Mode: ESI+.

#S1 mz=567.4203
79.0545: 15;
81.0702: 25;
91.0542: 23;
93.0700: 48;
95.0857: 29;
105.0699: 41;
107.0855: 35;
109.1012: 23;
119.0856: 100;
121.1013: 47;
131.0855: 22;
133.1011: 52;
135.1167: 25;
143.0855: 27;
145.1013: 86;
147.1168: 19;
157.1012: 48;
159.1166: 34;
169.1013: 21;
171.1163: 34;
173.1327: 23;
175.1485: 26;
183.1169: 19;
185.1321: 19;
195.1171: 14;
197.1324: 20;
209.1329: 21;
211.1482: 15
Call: The ion is C40H55O2+. Likely class: Prenol lipids. Retention time: 7.9 min.
Fragment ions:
79.0545 = C6H7+
81.0702 = C6H9+
91.0542 = C7H7+
93.0700 = C7H9+
95.0857 = C7H11+
105.0699 = C8H9+
107.0855 = C8H11+
109.1012 = C8H13+
119.0856 = C9H11+
121.1013 = C9H13+
131.0855 = C10H11+
133.1011 = C10H13+
135.1167 = C10H15+
143.0855 = C11H11+
145.1013 = C11H13+
147.1168 = C11H15+
157.1012 = C12H13+
159.1166 = C12H15+
169.1013 = C13H13+
171.1163 = C13H15+
173.1327 = C13H17+
175.1485 = C13H19+
183.1169 = C14H15+
185.1321 = C14H17+
195.1171 = C15H15+
197.1324 = C15H17+
209.1329 = C16H17+
211.1482 = C16H19+

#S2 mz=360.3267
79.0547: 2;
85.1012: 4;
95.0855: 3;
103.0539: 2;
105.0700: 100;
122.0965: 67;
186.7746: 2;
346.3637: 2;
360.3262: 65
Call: Likely formula C24H41NO ([M+H]+, ion C24H42NO+). Likely class: Fatty Acyls. Retention time: 8.4 min.
Structure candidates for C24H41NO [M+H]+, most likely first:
0.30 C16 0 N-Acyl 2-phenylethylamine, CCCCCCCCCCCCCCCC(=O)NCCc1ccccc1
0.70 other
Fragment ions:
85.1012 = C6H13+
105.0700 = C8H9+
122.0965 = C8H12N+
360.3262 = C24H42NO+ (precursor)

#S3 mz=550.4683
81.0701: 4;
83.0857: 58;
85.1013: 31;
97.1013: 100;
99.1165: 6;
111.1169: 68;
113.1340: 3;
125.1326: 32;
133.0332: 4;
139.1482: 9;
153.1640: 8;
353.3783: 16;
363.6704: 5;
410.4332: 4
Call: Best ion formula, uncertain: C30H64NO7+. Retention time: 8.5 min.
Fragment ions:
81.0701 = C6H9+
83.0857 = C6H11+
85.1013 = C6H13+
97.1013 = C7H13+
99.1165 = C7H15+
111.1169 = C8H15+
125.1326 = C9H17+
139.1482 = C10H19+
153.1640 = C11H21+
353.3783 = C24H49O+

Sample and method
Source given for the study: intertidal stromatolite eubacteria ensemble
MS platform: Q Exactive
Preparation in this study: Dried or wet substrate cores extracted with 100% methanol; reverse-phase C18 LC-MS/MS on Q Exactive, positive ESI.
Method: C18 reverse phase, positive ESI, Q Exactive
Time: day 2
Extract: methanol (100%)
Core depth: bottom
Setting: Middle of pool
Material: stromatolite substrate core
Dataset: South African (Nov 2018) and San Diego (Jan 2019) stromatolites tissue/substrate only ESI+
